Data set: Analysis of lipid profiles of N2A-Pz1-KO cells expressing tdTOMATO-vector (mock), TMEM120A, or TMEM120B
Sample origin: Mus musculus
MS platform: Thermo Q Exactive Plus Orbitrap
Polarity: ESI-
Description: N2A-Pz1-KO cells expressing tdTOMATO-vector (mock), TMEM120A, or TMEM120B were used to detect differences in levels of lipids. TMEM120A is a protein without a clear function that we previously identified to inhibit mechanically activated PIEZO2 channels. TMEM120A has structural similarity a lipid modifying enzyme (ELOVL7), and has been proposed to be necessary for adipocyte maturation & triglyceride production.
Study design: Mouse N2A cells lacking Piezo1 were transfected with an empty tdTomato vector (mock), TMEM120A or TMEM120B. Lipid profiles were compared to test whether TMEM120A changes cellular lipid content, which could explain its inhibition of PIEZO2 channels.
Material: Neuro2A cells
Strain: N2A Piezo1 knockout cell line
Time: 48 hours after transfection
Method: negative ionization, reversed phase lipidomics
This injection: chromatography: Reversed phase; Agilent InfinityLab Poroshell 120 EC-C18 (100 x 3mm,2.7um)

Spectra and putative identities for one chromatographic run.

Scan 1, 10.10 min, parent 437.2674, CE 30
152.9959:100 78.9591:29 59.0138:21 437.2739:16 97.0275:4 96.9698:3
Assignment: LPA 18:0, C21H43O7P, [M-H]- (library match).
Peak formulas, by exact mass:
152.9959 C3H6O5P-
96.9698 H2O4P-
78.9591 O3P-

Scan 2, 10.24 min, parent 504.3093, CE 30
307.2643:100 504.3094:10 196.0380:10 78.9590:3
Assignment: LPE 20:2, C25H48NO7P, [M-H]-; lysophosphatidylethanolamine by its class-specific fragments.
Peak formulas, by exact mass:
504.3094 C25H47NO7P- (precursor)
307.2643 C20H35O2-
196.0380 C5H11NO5P-

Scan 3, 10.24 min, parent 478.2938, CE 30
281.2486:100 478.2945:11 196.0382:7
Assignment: lysophosphatidylethanolamine; LPE 18:1; C23H46NO7P; [M-H]-. Double-bond position and branching are not determined.
Peak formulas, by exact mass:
478.2945 C23H45NO7P- (precursor)
281.2486 C18H33O2-
196.0382 C5H11NO5P-

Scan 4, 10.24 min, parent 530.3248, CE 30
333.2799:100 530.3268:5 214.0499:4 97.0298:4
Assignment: [M-H]- of LPE 22:3, C27H50NO7P (rule-based lipid annotation).
Peak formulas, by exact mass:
530.3268 C27H49NO7P- (precursor)
333.2799 C22H37O2-

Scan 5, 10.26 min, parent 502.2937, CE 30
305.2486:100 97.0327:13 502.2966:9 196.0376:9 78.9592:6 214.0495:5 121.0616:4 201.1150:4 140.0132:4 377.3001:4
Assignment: lysophosphatidylethanolamine; LPE 20:3; C25H46NO7P; [M-H]-.
Peak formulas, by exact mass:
502.2966 C25H45NO7P- (precursor)
305.2486 C20H33O2-
196.0376 C5H11NO5P-
78.9592 O3P-

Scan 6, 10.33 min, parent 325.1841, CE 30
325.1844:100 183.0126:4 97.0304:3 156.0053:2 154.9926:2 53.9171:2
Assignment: No annotation.

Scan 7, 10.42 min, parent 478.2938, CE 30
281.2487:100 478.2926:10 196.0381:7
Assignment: [M-H]- of LPE 18:1, C23H46NO7P (rule-based lipid annotation).
Peak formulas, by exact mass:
478.2926 C23H45NO7P- (precursor)
281.2487 C18H33O2-
196.0381 C5H11NO5P-

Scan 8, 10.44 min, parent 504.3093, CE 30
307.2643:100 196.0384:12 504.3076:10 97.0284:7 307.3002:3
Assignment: LPE 20:2, C25H48NO7P, [M-H]-; lysophosphatidylethanolamine by its class-specific fragments.
Peak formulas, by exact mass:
504.3076 C25H47NO7P- (precursor)
307.2643 C20H35O2-
196.0384 C5H11NO5P-
97.0284 C5H5O2-

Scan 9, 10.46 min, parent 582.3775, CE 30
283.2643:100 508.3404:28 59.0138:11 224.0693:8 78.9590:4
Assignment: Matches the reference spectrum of LPC 18:0: C26H54NO7P, ion [M+CH3COO]-.
Peak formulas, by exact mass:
508.3404 C25H51NO7P-
283.2643 C18H35O2-
224.0693 C7H15NO5P-
78.9590 O3P-

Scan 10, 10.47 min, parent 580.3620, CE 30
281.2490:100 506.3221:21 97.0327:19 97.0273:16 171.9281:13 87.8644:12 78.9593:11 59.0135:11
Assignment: Composition C28H55NO9P-; not identified further. (p = 0.98).
Peak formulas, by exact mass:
506.3221 C25H49NO7P-
281.2490 C18H33O2-
78.9593 O3P-
59.0135 C2H3O2-

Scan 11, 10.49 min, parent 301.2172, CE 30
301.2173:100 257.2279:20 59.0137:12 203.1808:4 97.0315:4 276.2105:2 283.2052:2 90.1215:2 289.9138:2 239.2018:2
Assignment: Composition C20H29O2-; not identified further. (p = 1.00).
Peak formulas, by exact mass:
301.2173 C20H29O2- (precursor)
283.2052 C20H27O-
276.2105 C18H28O2-•
257.2279 C19H29-
203.1808 C15H23-
59.0137 C2H3O2-

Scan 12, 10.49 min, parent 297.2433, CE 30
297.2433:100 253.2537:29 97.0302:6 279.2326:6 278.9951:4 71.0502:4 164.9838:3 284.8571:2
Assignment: Likely formula C18H34O3 ([M-H]-, ion C18H33O3-). Class: Fatty Acyls. (p = 0.94).
Peak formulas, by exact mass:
297.2433 C18H33O3- (precursor)
279.2326 C18H31O2-
253.2537 C17H33O-
97.0302 C5H5O2-
71.0502 C4H7O-
Chance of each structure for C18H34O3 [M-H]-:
4-Oxooctadecanoic acid, CCCCCCCCCCCCCCC(=O)CCC(=O)O, p=0.45
16-oxo-octadecanoic acid, CCC(=O)CCCCCCCCCCCCCCC(=O)O, p=0.04
not listed, p=0.51

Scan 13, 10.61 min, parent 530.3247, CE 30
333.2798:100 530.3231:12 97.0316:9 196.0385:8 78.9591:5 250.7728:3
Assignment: Fragments are those of a lysophosphatidylethanolamine. Mass fits LPE 22:3, C27H50NO7P, as [M-H]-.
Peak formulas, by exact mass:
530.3231 C27H49NO7P- (precursor)
333.2798 C22H37O2-
196.0385 C5H11NO5P-
78.9591 O3P-

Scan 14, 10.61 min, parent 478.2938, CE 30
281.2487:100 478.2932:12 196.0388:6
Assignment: Fragments are those of a lysophosphatidylethanolamine. Mass fits LPE 18:1, C23H46NO7P, as [M-H]-.
Peak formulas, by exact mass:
478.2932 C23H45NO7P- (precursor)
281.2487 C18H33O2-
196.0388 C5H11NO5P-

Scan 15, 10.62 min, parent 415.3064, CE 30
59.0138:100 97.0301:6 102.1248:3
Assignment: Composition C23H43O6-; not identified further. (p = 0.92).
Peak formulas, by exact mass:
97.0301 C5H5O2-
59.0138 C2H3O2-

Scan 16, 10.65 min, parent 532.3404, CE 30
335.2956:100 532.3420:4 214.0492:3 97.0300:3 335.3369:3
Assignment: Lipid: LPE 22:2 (C27H52NO7P, [M-H]-).
Peak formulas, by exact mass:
532.3420 C27H51NO7P- (precursor)
335.2956 C22H39O2-

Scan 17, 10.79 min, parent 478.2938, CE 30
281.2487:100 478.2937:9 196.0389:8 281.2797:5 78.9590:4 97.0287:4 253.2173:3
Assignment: lysophosphatidylethanolamine; LPE 18:1; C23H46NO7P; [M-H]-. Double-bond position and branching are not determined.
Peak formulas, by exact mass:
478.2937 C23H45NO7P- (precursor)
281.2487 C18H33O2-
196.0389 C5H11NO5P-
97.0287 C5H5O2-
78.9590 O3P-

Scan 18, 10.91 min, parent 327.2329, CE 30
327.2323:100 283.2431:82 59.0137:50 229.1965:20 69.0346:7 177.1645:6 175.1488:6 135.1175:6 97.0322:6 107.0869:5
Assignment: Level 3: C22H32O2 | [M-H]- | FA 22:6 or isomer.
Peak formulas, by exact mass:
327.2323 C22H31O2- (precursor)
283.2431 C21H31-
229.1965 C17H25-
177.1645 C13H21-
175.1488 C13H19-
135.1175 C10H15-
107.0869 C8H11-
69.0346 C4H5O-
59.0137 C2H3O2-

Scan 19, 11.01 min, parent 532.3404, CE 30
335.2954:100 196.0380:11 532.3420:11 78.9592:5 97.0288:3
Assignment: Level 3: LPE 22:2 | C27H52NO7P | [M-H]-.
Peak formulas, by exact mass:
532.3420 C27H51NO7P- (precursor)
335.2954 C22H39O2-
196.0380 C5H11NO5P-
78.9592 O3P-

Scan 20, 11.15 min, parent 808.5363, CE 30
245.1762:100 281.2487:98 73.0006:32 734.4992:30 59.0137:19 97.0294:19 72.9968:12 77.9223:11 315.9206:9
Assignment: Unassigned.

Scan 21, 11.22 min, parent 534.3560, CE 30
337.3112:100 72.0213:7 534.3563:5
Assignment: lysophosphatidylethanolamine; LPE 22:1; C27H54NO7P; [M-H]-.
Peak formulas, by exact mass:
534.3563 C27H53NO7P- (precursor)
337.3112 C22H41O2-

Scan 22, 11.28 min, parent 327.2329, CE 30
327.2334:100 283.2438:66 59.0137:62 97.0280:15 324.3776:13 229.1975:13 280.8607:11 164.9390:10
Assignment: [M-H]- of FA 22:6, C22H32O2. (p = 0.92).
Peak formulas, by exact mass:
327.2334 C22H31O2- (precursor)
283.2438 C21H31-
229.1975 C17H25-
59.0137 C2H3O2-

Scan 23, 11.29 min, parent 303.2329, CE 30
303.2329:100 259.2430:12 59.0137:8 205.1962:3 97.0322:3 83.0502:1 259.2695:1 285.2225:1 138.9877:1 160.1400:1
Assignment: Composition C20H31O2-; not identified further. Class: Fatty Acyls. (p = 1.00).
Peak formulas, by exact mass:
303.2329 C20H31O2- (precursor)
285.2225 C20H29O-
259.2430 C19H31-
205.1962 C15H25-
83.0502 C5H7O-
59.0137 C2H3O2-

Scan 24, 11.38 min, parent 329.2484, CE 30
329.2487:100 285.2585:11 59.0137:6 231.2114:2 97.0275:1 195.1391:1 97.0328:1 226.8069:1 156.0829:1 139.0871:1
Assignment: Likely formula C22H34O2 ([M-H]-, ion C22H33O2-). Class: Fatty Acyls. (p = 0.95).
Peak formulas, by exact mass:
329.2487 C22H33O2- (precursor)
285.2585 C21H33-
231.2114 C17H27-
195.1391 C12H19O2-
59.0137 C2H3O2-

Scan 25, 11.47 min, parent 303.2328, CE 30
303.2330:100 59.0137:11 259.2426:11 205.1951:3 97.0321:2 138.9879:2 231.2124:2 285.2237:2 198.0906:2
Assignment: Likely formula C20H32O2 ([M-H]-, ion C20H31O2-). (p = 0.95).
Peak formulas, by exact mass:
303.2330 C20H31O2- (precursor)
285.2237 C20H29O-
259.2426 C19H31-
231.2124 C17H27-
205.1951 C15H25-
59.0137 C2H3O2-

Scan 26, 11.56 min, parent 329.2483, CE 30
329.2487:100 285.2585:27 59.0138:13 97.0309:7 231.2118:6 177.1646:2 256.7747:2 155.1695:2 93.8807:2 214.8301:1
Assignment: Composition C22H33O2-; not identified further. (p = 1.00).
Peak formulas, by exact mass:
329.2487 C22H33O2- (precursor)
285.2585 C21H33-
231.2118 C17H27-
177.1646 C13H21-
59.0138 C2H3O2-

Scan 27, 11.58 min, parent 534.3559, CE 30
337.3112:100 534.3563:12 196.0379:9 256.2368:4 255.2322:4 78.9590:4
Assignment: Fragments are those of a lysophosphatidylethanolamine. Mass fits LPE 22:1, C27H54NO7P, as [M-H]-. The chain is known only by its carbons and double bonds.
Peak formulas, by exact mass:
534.3563 C27H53NO7P- (precursor)
337.3112 C22H41O2-
196.0379 C5H11NO5P-

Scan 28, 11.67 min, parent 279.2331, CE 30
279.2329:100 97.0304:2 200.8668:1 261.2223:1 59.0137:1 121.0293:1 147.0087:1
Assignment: Best ion formula, uncertain: C18H31O2-. (p = 0.50).
Peak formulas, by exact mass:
279.2329 C18H31O2- (precursor)
261.2223 C18H29O-
97.0304 C5H5O2-
59.0137 C2H3O2-

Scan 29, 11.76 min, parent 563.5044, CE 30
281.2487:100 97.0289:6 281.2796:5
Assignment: Composition C36H67O4-; not identified further. (p = 0.98).
Peak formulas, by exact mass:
281.2487 C18H33O2-
97.0289 C5H5O2-

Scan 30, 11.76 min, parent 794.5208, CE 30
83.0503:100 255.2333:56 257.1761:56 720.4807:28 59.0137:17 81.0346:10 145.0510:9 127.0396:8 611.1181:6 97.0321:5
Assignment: No confident match or formula.

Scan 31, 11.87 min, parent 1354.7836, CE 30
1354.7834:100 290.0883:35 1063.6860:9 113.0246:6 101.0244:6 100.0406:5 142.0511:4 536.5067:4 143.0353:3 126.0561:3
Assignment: Composition C65H116N3O26-; not identified further. (p = 0.91).
Peak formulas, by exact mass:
1354.7834 C65H116N3O26- (precursor)
290.0883 C11H16NO8-
143.0353 C6H7O4-
142.0511 C6H8NO3-
126.0561 C6H8NO2-
113.0246 C5H5O3-
101.0244 C4H5O3-
100.0406 C4H6NO2-

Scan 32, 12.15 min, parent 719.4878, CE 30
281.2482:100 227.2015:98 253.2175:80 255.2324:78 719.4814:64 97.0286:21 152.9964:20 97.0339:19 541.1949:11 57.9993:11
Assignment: Fragments are those of a phosphatidylglycerol (or its isomer BMP). Mass fits PG 32:1, C38H73O10P, as [M-H]-.
Peak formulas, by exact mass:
719.4814 C38H72O10P- (precursor)
281.2482 C18H33O2-
255.2324 C16H31O2-
253.2175 C16H29O2-
227.2015 C14H27O2-
152.9964 C3H6O5P-
97.0286 C5H5O2-

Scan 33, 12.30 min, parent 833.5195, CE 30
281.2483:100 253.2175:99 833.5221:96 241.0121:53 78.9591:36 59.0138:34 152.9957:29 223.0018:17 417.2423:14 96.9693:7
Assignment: Lipid: PI 16:1_18:1 (C43H79O13P, [M-H]-).
Peak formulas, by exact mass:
833.5221 C43H78O13P- (precursor)
281.2483 C18H33O2-
253.2175 C16H29O2-
241.0121 C6H10O8P-
223.0018 C6H8O7P-
152.9957 C3H6O5P-
96.9693 H2O4P-
78.9591 O3P-
59.0138 C2H3O2-

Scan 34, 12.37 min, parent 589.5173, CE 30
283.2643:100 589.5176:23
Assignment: Composition C36H70NaO4-; not identified further. Another ion of the same compound would help confirm this. (p = 0.91).
Peak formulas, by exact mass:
589.5176 C36H70NaO4- (precursor)
283.2643 C18H35O2-

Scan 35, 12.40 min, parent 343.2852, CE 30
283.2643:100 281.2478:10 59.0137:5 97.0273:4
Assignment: Composition C20H39O4-; not identified further. (p = 0.99).
Peak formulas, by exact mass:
283.2643 C18H35O2-
281.2478 C18H33O2-
59.0137 C2H3O2-

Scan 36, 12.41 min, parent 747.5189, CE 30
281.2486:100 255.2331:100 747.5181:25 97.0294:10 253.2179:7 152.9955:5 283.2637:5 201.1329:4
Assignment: phosphatidylglycerol (or its isomer BMP); PG 16:0_18:1; C40H77O10P; [M-H]-.
Peak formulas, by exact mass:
747.5181 C40H76O10P- (precursor)
283.2637 C18H35O2-
281.2486 C18H33O2-
255.2331 C16H31O2-
253.2179 C16H29O2-
152.9955 C3H6O5P-
97.0294 C5H5O2-

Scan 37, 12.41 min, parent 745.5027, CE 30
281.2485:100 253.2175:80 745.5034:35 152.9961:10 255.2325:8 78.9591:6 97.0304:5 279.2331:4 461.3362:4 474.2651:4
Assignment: Fragments are those of a phosphatidylglycerol (or its isomer BMP). Mass fits PG 16:1_18:1, C40H75O10P, as [M-H]-.
Peak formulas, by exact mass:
745.5034 C40H74O10P- (precursor)
281.2485 C18H33O2-
279.2331 C18H31O2-
255.2325 C16H31O2-
253.2175 C16H29O2-
152.9961 C3H6O5P-
97.0304 C5H5O2-
78.9591 O3P-

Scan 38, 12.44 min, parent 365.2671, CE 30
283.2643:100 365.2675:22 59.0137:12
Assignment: Composition C20H38NaO4-; not identified further. Another ion of the same compound would help confirm this. (p = 0.97).
Peak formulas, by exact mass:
365.2675 C20H38NaO4- (precursor)
283.2643 C18H35O2-
59.0137 C2H3O2-
